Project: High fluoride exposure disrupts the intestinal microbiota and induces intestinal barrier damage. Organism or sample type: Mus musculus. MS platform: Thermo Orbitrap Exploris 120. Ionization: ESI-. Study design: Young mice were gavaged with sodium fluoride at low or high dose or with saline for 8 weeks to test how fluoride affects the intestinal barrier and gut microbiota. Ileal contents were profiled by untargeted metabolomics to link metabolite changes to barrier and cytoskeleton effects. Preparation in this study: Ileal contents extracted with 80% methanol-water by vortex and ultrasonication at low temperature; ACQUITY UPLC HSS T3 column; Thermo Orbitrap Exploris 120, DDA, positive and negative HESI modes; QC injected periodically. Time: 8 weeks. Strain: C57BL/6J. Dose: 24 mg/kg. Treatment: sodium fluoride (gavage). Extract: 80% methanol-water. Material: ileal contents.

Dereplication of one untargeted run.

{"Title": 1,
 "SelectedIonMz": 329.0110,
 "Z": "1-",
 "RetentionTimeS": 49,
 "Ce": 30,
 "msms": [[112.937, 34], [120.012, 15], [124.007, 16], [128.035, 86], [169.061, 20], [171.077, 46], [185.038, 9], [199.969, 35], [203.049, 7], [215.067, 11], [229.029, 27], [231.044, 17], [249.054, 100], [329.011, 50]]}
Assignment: Ion C8H13N2O8S2-, likely [M-H]- of C8H14N2O8S2; structure open. Class: Carboxylic acids and derivatives. Estimated probability 1.00.
Peak formulas, by exact mass: m/z 112.937 HO3S2-; m/z 120.012 C3H6NO2S-; m/z 124.007 C2H6NO3S-; m/z 128.035 C5H6NO3-; m/z 169.061 C7H9N2O3-; m/z 171.077 C7H11N2O3-; m/z 185.038 C7H9N2O2S-; m/z 199.969 C3H6NO5S2-; m/z 203.049 C7H11N2O3S-; m/z 215.067 C8H11N2O5-; m/z 229.029 C8H9N2O4S- (H4O4S lost); m/z 231.044 C8H11N2O4S- (H2O4S lost); m/z 249.054 C8H13N2O5S- (SO3 lost); m/z 329.011 C8H13N2O8S2- (precursor)
Chance of each structure for C8H14N2O8S2 [M-H]-: NC(CCC(=O)NC(CSS(=O)(=O)O)C(=O)O)C(=O)O (in silico), p=22%; NC(CSS(=O)(=O)O)C(=O)NC(CCC(=O)O)C(=O)O, p=3%; other, p=75%

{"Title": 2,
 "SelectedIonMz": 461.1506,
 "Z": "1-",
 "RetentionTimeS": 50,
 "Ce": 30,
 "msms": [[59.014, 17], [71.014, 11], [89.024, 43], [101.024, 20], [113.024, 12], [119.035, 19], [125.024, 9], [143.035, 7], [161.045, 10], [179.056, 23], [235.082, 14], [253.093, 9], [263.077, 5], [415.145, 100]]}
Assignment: Ion formula C16H29O15-; adduct and structure open. Estimated probability 1.00.
Peak formulas, by exact mass: m/z 59.014 C2H3O2-; m/z 71.014 C3H3O2-; m/z 89.024 C3H5O3-; m/z 101.024 C4H5O3-; m/z 113.024 C5H5O3-; m/z 119.035 C4H7O4-; m/z 125.024 C6H5O3-; m/z 143.035 C6H7O4-; m/z 161.045 C6H9O5-; m/z 179.056 C6H11O6-; m/z 235.082 C9H15O7-; m/z 253.093 C9H17O8-; m/z 263.077 C10H15O8-; m/z 415.145 C15H27O13- (CH2O2 lost)

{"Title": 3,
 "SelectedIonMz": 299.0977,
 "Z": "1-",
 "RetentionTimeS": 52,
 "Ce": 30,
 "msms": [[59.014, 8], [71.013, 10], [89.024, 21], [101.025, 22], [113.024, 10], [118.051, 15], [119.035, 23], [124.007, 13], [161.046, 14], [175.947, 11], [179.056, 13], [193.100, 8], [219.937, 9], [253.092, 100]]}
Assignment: Ion formula C10H19O10-; adduct and structure open. Estimated probability 1.00.
Peak formulas, by exact mass: m/z 59.014 C2H3O2-; m/z 71.013 C3H3O2-; m/z 89.024 C3H5O3-; m/z 101.025 C4H5O3-; m/z 113.024 C5H5O3-; m/z 119.035 C4H7O4-; m/z 161.046 C6H9O5-; m/z 179.056 C6H11O6-; m/z 253.092 C9H17O8- (CH2O2 lost)

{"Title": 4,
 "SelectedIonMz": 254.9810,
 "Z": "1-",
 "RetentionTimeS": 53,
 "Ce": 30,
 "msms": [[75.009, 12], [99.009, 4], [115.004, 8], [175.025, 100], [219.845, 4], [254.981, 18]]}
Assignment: Ion C6H7O9S-, likely [M-H]- of C6H8O9S; structure open. Estimated probability 0.97.
Peak formulas, by exact mass: m/z 75.009 C2H3O3-; m/z 115.004 C4H3O4-; m/z 175.025 C6H7O6- (SO3 lost); m/z 254.981 C6H7O9S- (precursor)
Chance of each structure for C6H8O9S [M-H]-: ascorbic acid 2-sulfate, O=C1OC(C(O)CO)C(O)=C1OS(=O)(=O)O, p=26%; Ascorbic acid 3-sulfate, O=C1OC(C(O)CO)C(OS(=O)(=O)O)=C1O, p=8%; other, p=66%

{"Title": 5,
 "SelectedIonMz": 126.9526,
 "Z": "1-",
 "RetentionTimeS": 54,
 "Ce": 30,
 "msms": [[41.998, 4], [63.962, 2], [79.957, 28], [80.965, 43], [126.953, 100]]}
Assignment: Ion CH3O3S2-, likely [M-H]- of CH4O3S2; structure open. Estimated probability 0.99.
Peak formulas, by exact mass: m/z 80.965 HO3S- (CH2S lost); m/z 126.953 CH3O3S2- (precursor)
Chance of each structure for CH4O3S2 [M-H]-: sulfanylmethanesulfonic acid, O=S(=O)(O)CS, p=38%; sulfosulfanylmethane, CSS(=O)(=O)O, p=37%; other, p=25%

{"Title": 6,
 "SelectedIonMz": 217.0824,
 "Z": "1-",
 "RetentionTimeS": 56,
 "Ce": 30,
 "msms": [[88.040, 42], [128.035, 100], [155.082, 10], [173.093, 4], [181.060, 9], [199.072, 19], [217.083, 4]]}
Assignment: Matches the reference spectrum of Gamma-Glutamylalanine. Formula C8H14N2O5, ion [M-H]-, structure OC(=O)C(C)NC(=O)CCC(N)C(=O)O. No standard was run, so an isomer is possible. Compound class: Organic acids and derivatives / Carboxylic acids and derivatives.
Peak formulas, by exact mass: m/z 88.040 C3H6NO2-; m/z 128.035 C5H6NO3- (C3H7NO2 lost); m/z 155.082 C7H11N2O2- (CH2O3 lost); m/z 199.072 C8H11N2O4- (H2O lost); m/z 217.083 C8H13N2O5- (precursor)

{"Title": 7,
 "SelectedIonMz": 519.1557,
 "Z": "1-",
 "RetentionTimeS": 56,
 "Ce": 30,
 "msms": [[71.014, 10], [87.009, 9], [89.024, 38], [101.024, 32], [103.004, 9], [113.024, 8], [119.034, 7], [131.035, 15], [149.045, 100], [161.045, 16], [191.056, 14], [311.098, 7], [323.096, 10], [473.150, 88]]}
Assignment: Ion formula C18H31O17-; adduct and structure open. Class: Organooxygen compounds. Estimated probability 1.00.
Peak formulas, by exact mass: m/z 71.014 C3H3O2-; m/z 87.009 C3H3O3-; m/z 89.024 C3H5O3-; m/z 101.024 C4H5O3-; m/z 103.004 C3H3O4-; m/z 113.024 C5H5O3-; m/z 119.034 C4H7O4-; m/z 131.035 C5H7O4-; m/z 149.045 C5H9O5-; m/z 161.045 C6H9O5-; m/z 191.056 C7H11O6-; m/z 311.098 C11H19O10-; m/z 473.150 C17H29O15- (CH2O2 lost)

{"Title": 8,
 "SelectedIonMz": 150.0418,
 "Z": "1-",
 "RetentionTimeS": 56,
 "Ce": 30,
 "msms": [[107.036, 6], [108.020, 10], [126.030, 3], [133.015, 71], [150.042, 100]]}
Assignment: Ion formula C5H4N5O-; adduct and structure open. Estimated probability 1.00.
Peak formulas, by exact mass: m/z 107.036 C4H3N4- (HNCO lost); m/z 108.020 C4H2N3O- (CH2N2 lost); m/z 150.042 C5H4N5O- (precursor)

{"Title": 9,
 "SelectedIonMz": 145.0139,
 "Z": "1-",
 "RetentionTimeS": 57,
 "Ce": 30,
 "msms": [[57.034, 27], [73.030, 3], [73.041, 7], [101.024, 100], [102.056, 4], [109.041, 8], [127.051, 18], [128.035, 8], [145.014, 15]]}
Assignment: Ion formula C5H5O5-; adduct and structure open. Estimated probability 1.00.
Peak formulas, by exact mass: m/z 57.034 C3H5O- (C2O4 lost); m/z 101.024 C4H5O3- (CO2 lost); m/z 145.014 C5H5O5- (precursor)

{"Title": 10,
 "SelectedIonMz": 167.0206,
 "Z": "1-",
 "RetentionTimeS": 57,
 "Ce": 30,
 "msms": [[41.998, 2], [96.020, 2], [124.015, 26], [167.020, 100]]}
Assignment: Uric acid, O=c1[nH]c(=O)c2[nH]c(O)nc2[nH]1; C5H4N4O3, [M-H]-. No standard was run. Class: Imidazopyrimidines. Estimated probability 0.95.
Peak formulas, by exact mass: m/z 41.998 CNO- cyanate; m/z 96.020 C3H2N3O- (C2HNO2 lost); m/z 124.015 C4H2N3O2- (HNCO lost); m/z 167.020 C5H3N4O3- (precursor)
Chance of each structure for C5H4N4O3 [M-H]-: Uric acid, O=c1[nH]c(=O)c2[nH]c(O)nc2[nH]1, p=95%; other, p=5%

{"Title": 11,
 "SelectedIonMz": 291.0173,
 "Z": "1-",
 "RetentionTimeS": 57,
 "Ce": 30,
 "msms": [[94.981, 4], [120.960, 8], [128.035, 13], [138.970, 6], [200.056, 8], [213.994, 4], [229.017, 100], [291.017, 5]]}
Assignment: Ion C10H11O8S-, likely [M-H]- of C10H12O8S; structure open. Estimated probability 0.92.
Peak formulas, by exact mass: m/z 94.981 CH3O3S-; m/z 120.960 C2HO4S-; m/z 138.970 C2H3O5S-; m/z 229.017 C9H9O5S- (CH2O3 lost); m/z 291.017 C10H11O8S- (precursor)
Chance of each structure for C10H12O8S [M-H]-: COc1cc(C(O)C(C(=O)O)S(=O)(=O)O)ccc1O (in silico), p=20%; other, p=80%

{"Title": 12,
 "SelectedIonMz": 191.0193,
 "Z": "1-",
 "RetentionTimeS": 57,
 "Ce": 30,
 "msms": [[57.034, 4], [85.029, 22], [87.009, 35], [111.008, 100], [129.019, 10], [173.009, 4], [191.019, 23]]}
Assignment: [M-H]- of Citric acid (C6H8O7); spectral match. O=C(O)CC(O)(CC(=O)O)C(=O)O. Class: Organic acids and derivatives / Carboxylic acids and derivatives.
Peak formulas, by exact mass: m/z 57.034 C3H5O-; m/z 85.029 C4H5O2-; m/z 87.009 C3H3O3-; m/z 111.008 C5H3O3- (CH4O4 lost); m/z 129.019 C5H5O4- (CH2O3 lost); m/z 173.009 C6H5O6- (H2O lost); m/z 191.019 C6H7O7- (precursor)

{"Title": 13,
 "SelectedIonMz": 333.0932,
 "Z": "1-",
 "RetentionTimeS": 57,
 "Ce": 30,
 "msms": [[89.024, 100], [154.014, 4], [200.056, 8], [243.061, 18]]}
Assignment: Tentative composition C12H17N2O9-. Estimated probability 0.60.
Peak formulas, by exact mass: m/z 89.024 C3H5O3-; m/z 200.056 C8H10NO5-; m/z 243.061 C9H11N2O6- (C3H6O3 lost)

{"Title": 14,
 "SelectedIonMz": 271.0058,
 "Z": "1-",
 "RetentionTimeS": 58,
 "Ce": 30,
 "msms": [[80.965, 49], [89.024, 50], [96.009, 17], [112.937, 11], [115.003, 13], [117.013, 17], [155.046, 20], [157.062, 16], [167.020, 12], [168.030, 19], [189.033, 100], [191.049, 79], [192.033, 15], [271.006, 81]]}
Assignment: Ion C6H11N2O6S2-, likely [M-H]- of C6H12N2O6S2; structure open. Class: Carboxylic acids and derivatives. Estimated probability 0.94.
Peak formulas, by exact mass: m/z 80.965 HO3S-; m/z 89.024 C3H5O3-; m/z 96.009 C4H2NO2-; m/z 112.937 HO3S2-; m/z 115.003 C4H3O4-; m/z 117.013 C3H5N2OS-; m/z 155.046 C6H7N2O3-; m/z 157.062 C6H9N2O3-; m/z 167.020 C5H11O2S2-; m/z 189.033 C6H9N2O3S- (H2O3S lost); m/z 191.049 C6H11N2O3S- (SO3 lost); m/z 192.033 C6H10NO4S- (HNO2S lost); m/z 271.006 C6H11N2O6S2- (precursor)

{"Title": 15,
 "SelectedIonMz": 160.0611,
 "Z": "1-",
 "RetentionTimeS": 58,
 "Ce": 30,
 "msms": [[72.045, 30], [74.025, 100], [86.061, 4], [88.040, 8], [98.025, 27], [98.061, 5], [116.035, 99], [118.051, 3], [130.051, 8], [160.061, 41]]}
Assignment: Level 2: C6H11NO4 | [M-H]- | CC(=O)NC(C(=O)O)C(C)O.
Peak formulas, by exact mass: m/z 72.045 C3H6NO- (C3H4O3 lost); m/z 74.025 C2H4NO2- glycinate; m/z 98.025 C4H4NO2- (C2H6O2 lost); m/z 116.035 C4H6NO3- (C2H4O lost); m/z 118.051 C4H8NO3- (C2H2O lost); m/z 160.061 C6H10NO4- (precursor)

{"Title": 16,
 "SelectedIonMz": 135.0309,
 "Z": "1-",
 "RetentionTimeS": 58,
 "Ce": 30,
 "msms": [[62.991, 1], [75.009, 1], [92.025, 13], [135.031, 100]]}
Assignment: Ion formula C5H3N4O-; adduct and structure open. May be an in-source fragment. Estimated probability 1.00.
Peak formulas, by exact mass: m/z 92.025 C4H2N3- (HNCO lost); m/z 135.031 C5H3N4O- (precursor)

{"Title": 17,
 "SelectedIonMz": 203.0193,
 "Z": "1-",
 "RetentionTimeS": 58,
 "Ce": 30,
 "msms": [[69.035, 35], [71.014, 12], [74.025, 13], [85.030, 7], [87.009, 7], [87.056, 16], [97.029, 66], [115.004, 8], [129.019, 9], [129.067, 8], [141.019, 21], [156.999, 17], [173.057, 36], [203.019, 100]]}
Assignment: Ion formula C7H7O7-; adduct and structure open. Estimated probability 1.00.
Peak formulas, by exact mass: m/z 69.035 C4H5O-; m/z 71.014 C3H3O2-; m/z 85.030 C4H5O2-; m/z 87.009 C3H3O3-; m/z 97.029 C5H5O2-; m/z 115.004 C4H3O4- (C3H4O3 lost); m/z 129.019 C5H5O4- (C2H2O3 lost); m/z 141.019 C6H5O4- (CH2O3 lost); m/z 203.019 C7H7O7- (precursor)

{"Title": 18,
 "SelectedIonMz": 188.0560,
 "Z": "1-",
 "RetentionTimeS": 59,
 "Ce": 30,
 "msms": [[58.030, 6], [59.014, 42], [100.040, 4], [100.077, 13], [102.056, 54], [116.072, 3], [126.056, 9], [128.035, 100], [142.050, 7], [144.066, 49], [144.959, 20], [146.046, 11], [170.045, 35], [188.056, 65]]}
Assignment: Neutral formula C7H11NO5 ([M-H]-); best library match N-acetyl-dl-glutamic acid, SMILES OC(=O)C(CCC(=O)O)NC(C)=O. (Organic acids and derivatives / Carboxylic acids and derivatives).
Peak formulas, by exact mass: m/z 58.030 C2H4NO-; m/z 59.014 C2H3O2- acetate or sugar cross-ring ion; m/z 100.040 C4H6NO2- (C3H4O3 lost); m/z 100.077 C5H10NO- (C2O4 lost); m/z 102.056 C4H8NO2- (C3H2O3 lost); m/z 126.056 C6H8NO2- (CH2O3 lost); m/z 128.035 C5H6NO3- from *CC(NC(C)=O)C(=O)O; m/z 144.066 C6H10NO3- (CO2 lost); m/z 146.046 C5H8NO4- (C2H2O lost); m/z 170.045 C7H8NO4- (H2O lost); m/z 188.056 C7H10NO5- (precursor)

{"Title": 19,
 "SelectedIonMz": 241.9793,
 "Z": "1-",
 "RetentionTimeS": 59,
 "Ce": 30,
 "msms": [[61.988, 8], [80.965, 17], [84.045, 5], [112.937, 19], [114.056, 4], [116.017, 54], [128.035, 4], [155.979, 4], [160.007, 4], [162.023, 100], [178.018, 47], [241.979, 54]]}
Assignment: Ion C5H8NO6S2-, likely [M-H]- of C5H9NO6S2; structure open. Class: Carboxylic acids and derivatives. Estimated probability 1.00.
Peak formulas, by exact mass: m/z 80.965 HO3S-; m/z 84.045 C4H6NO-; m/z 112.937 HO3S2-; m/z 114.056 C5H8NO2-; m/z 116.017 C4H6NOS-; m/z 155.979 C2H6NO3S2- (C3H2O3 lost); m/z 162.023 C5H8NO3S- (SO3 lost); m/z 178.018 C5H8NO4S- (O2S lost); m/z 241.979 C5H8NO6S2- (precursor)
Chance of each structure for C5H9NO6S2 [M-H]-: CC(=O)NC(CSS(=O)(=O)O)C(=O)O (in silico), p=22%; other, p=78%

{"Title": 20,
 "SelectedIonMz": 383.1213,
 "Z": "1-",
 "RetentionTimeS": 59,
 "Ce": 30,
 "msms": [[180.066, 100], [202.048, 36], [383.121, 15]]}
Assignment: Ion formula C18H20N2NaO6-; adduct and structure open. This ion alone may not settle the call. Estimated probability 0.97.
Peak formulas, by exact mass: m/z 180.066 C9H10NO3-; m/z 202.048 C9H9NNaO3-; m/z 383.121 C18H20N2NaO6- (precursor)

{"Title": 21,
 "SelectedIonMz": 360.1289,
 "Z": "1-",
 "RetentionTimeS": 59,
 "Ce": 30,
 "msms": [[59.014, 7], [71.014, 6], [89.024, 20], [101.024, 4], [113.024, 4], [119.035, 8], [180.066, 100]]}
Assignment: Level 4: C15H23NO9 | [M-H]-.
Peak formulas, by exact mass: m/z 59.014 C2H3O2-; m/z 71.014 C3H3O2-; m/z 89.024 C3H5O3-; m/z 101.024 C4H5O3-; m/z 113.024 C5H5O3-; m/z 119.035 C4H7O4-; m/z 180.066 C9H10NO3-

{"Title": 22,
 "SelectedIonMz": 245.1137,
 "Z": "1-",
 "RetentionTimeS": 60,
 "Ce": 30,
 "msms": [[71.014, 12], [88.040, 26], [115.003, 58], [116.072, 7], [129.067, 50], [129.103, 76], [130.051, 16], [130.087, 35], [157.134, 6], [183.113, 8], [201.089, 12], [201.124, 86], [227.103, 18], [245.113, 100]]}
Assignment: Ion C10H17N2O5-, likely [M-H]- of C10H18N2O5; structure open. Class: Carboxylic acids and derivatives. Estimated probability 0.95.
Peak formulas, by exact mass: m/z 71.014 C3H3O2-; m/z 88.040 C3H6NO2-; m/z 115.003 C4H3O4-; m/z 116.072 C5H10NO2-; m/z 129.067 C5H9N2O2-; m/z 129.103 C6H13N2O-; m/z 130.051 C5H8NO3-; m/z 130.087 C6H12NO2-; m/z 157.134 C8H17N2O- (C2O4 lost); m/z 183.113 C9H15N2O2- (CH2O3 lost); m/z 201.124 C9H17N2O3- (CO2 lost); m/z 227.103 C10H15N2O4- (H2O lost); m/z 245.113 C10H17N2O5- (precursor)
Chance of each structure for C10H18N2O5 [M-H]-: Ile-Asp, CCC(C)C(N)C(=O)NC(CC(=O)O)C(=O)O, p=25%; Leu-Asp, CC(C)CC(N)C(=O)NC(CC(=O)O)C(=O)O, p=19%; other, p=56%

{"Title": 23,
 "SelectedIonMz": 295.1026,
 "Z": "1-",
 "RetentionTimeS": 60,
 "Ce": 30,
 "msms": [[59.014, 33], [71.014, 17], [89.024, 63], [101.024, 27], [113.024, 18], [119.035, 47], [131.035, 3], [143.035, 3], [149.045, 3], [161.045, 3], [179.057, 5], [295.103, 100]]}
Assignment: Ion C11H19O9-, likely [M-H]- of C11H20O9; structure open. Estimated probability 0.98.
Peak formulas, by exact mass: m/z 59.014 C2H3O2-; m/z 71.014 C3H3O2-; m/z 89.024 C3H5O3-; m/z 101.024 C4H5O3-; m/z 113.024 C5H5O3-; m/z 119.035 C4H7O4-; m/z 131.035 C5H7O4-; m/z 143.035 C6H7O4-; m/z 149.045 C5H9O5-; m/z 161.045 C6H9O5-; m/z 179.057 C6H11O6-; m/z 295.103 C11H19O9- (precursor)

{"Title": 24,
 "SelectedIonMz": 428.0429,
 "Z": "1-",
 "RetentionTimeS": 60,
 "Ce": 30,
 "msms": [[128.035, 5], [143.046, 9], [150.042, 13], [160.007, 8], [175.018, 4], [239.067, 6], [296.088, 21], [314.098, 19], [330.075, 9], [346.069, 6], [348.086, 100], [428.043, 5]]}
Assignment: Ion C12H18N3O10S2-, likely [M-H]- of C12H19N3O10S2; structure open. Class: Carboxylic acids and derivatives. Estimated probability 0.98.
Peak formulas, by exact mass: m/z 128.035 C5H6NO3-; m/z 143.046 C5H7N2O3-; m/z 150.042 C5H12NS2-; m/z 160.007 C5H6NO3S-; m/z 314.098 C12H16N3O7-; m/z 330.075 C12H16N3O6S- (H2O4S lost); m/z 348.086 C12H18N3O7S- (SO3 lost); m/z 428.043 C12H18N3O10S2- (precursor)
Chance of each structure for C12H19N3O10S2 [M-H]-: CC(=O)NC(CCC(=O)NC(CSS(=O)(=O)O)C(=O)NCC(=O)O)C(=O)O (in silico), p=22%; other, p=78%

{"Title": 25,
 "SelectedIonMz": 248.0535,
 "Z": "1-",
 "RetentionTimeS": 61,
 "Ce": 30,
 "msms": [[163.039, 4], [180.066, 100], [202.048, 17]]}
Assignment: Ion formula C10H11NNaO5-; adduct and structure open. Class: Carboxylic acids and derivatives. This ion alone may not settle the call. Estimated probability 0.96.
Peak formulas, by exact mass: m/z 163.039 C9H7O3- (CH4NNaO2 lost); m/z 180.066 C9H10NO3- (CHNaO2 lost); m/z 202.048 C9H9NNaO3- (CH2O2 lost)

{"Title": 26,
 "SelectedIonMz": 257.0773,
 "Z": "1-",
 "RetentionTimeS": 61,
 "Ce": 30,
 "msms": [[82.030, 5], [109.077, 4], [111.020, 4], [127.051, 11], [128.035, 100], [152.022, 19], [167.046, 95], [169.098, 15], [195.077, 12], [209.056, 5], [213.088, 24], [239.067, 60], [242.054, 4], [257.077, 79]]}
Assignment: Ion formula C10H13N2O6-; adduct and structure open. Class: Carboxylic acids and derivatives. Estimated probability 1.00.
Peak formulas, by exact mass: m/z 82.030 C4H4NO-; m/z 109.077 C6H9N2-; m/z 127.051 C5H7N2O2-; m/z 128.035 C5H6NO3-; m/z 152.022 C6H4N2O3-•; m/z 167.046 C7H7N2O3- (C3H6O3 lost); m/z 169.098 C8H13N2O2- (C2O4 lost); m/z 195.077 C9H11N2O3- (CH2O3 lost); m/z 209.056 C9H9N2O4- (CH4O2 lost); m/z 213.088 C9H13N2O4- (CO2 lost); m/z 239.067 C10H11N2O5- (H2O lost); m/z 257.077 C10H13N2O6- (precursor)

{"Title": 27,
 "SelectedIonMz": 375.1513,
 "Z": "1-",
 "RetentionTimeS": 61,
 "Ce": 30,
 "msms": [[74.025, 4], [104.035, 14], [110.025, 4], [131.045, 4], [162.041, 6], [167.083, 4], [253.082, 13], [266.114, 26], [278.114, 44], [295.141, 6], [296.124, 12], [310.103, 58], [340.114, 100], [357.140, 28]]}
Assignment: Ion C14H23N4O8-, likely [M-H]- of C14H24N4O8; structure open. Class: Polypeptides. Estimated probability 0.99.
Peak formulas, by exact mass: m/z 74.025 C2H4NO2-; m/z 104.035 C3H6NO3-; m/z 162.041 C5H8NO5-; m/z 253.082 C11H13N2O5-; m/z 266.114 C12H16N3O4-; m/z 278.114 C13H16N3O4- (CH7NO4 lost); m/z 295.141 C13H19N4O4- (CH4O4 lost); m/z 296.124 C13H18N3O5- (CH5NO3 lost); m/z 310.103 C13H16N3O6- (CH7NO2 lost); m/z 340.114 C14H18N3O7- (H2O + NH3 lost)
Chance of each structure for C14H24N4O8 [M-H]-: CC(C)C(NC(=O)CNC(=O)C(N)CC(=O)O)C(=O)NC(CO)C(=O)O (in silico), p=5%; CC(C)C(NC(=O)C(N)CC(=O)O)C(=O)NCC(=O)NC(CO)C(=O)O (in silico), p=5%; other, p=90%

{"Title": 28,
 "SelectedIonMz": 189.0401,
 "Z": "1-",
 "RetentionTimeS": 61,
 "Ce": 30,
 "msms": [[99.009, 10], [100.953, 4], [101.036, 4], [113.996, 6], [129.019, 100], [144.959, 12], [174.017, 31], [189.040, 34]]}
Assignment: Ion formula C7H9O6-; adduct and structure open. Estimated probability 1.00.
Peak formulas, by exact mass: m/z 99.009 C4H3O3- (C3H6O3 lost); m/z 129.019 C5H5O4- (C2H4O2 lost); m/z 174.017 C6H6O6-•; m/z 189.040 C7H9O6- (precursor)

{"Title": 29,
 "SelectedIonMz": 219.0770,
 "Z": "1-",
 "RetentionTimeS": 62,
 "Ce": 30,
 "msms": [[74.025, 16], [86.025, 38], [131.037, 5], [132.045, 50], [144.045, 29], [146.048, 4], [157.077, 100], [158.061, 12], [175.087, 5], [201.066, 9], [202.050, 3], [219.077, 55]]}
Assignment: Ion formula C11H11N2O3-; adduct and structure open. Class: Indoles and derivatives. Estimated probability 1.00.
Peak formulas, by exact mass: m/z 74.025 C2H4NO2-; m/z 86.025 C3H4NO2-; m/z 132.045 C8H6NO- (C3H5NO2 lost); m/z 144.045 C9H6NO- (C2H5NO2 lost); m/z 157.077 C10H9N2- (CH2O3 lost); m/z 158.061 C10H8NO- (CH3NO2 lost); m/z 175.087 C10H11N2O- (CO2 lost); m/z 201.066 C11H9N2O2- (H2O lost); m/z 219.077 C11H11N2O3- (precursor)

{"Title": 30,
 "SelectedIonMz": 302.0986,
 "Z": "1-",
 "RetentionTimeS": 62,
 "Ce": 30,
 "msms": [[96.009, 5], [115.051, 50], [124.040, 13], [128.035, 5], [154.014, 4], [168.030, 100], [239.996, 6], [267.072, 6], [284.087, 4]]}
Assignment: Ion C11H16N3O7-, likely [M-H]- of C11H17N3O7; structure open. Estimated probability 0.99.
Peak formulas, by exact mass: m/z 96.009 C4H2NO2-; m/z 115.051 C4H7N2O2-; m/z 124.040 C6H6NO2-; m/z 128.035 C5H6NO3-; m/z 154.014 C6H4NO4-; m/z 168.030 C7H6NO4-
Chance of each structure for C11H17N3O7 [M-H]-: CC(=O)NCC(=O)NC(CC(=O)O)C(=O)NC(C)C(=O)O (in silico), p=18%; other, p=82%

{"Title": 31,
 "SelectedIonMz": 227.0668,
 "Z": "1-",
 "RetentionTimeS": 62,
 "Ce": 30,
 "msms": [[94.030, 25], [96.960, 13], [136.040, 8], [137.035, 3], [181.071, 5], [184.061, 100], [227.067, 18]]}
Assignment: Level 2: deoxyuridine | C9H12N2O5 | [M-H]- | C1(O)CC(n2ccc(O)nc2=O)OC1CO. Belongs to Nucleosides, nucleotides, and analogues / Pyrimidine nucleosides.
Peak formulas, by exact mass: m/z 94.030 C5H4NO-; m/z 136.040 C7H6NO2- (C2H5NO3 lost); m/z 137.035 C6H5N2O2- (C3H6O3 lost); m/z 184.061 C8H10NO4- (HNCO lost); m/z 227.067 C9H11N2O5- (precursor)

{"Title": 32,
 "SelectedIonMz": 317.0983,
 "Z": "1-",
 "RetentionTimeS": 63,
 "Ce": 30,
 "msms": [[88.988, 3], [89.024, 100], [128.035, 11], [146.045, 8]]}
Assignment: Tentative composition C12H17N2O8-. Estimated probability 0.73.
Peak formulas, by exact mass: m/z 89.024 C3H5O3-; m/z 128.035 C5H6NO3-; m/z 146.045 C5H8NO4-

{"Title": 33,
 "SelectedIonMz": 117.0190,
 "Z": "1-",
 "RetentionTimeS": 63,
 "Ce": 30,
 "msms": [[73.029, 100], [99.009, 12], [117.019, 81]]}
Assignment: Ion formula C4H5O4-; adduct and structure open. Estimated probability 1.00.
Peak formulas, by exact mass: m/z 73.029 C3H5O2- (CO2 lost); m/z 99.009 C4H3O3- (H2O lost); m/z 117.019 C4H5O4- (precursor)
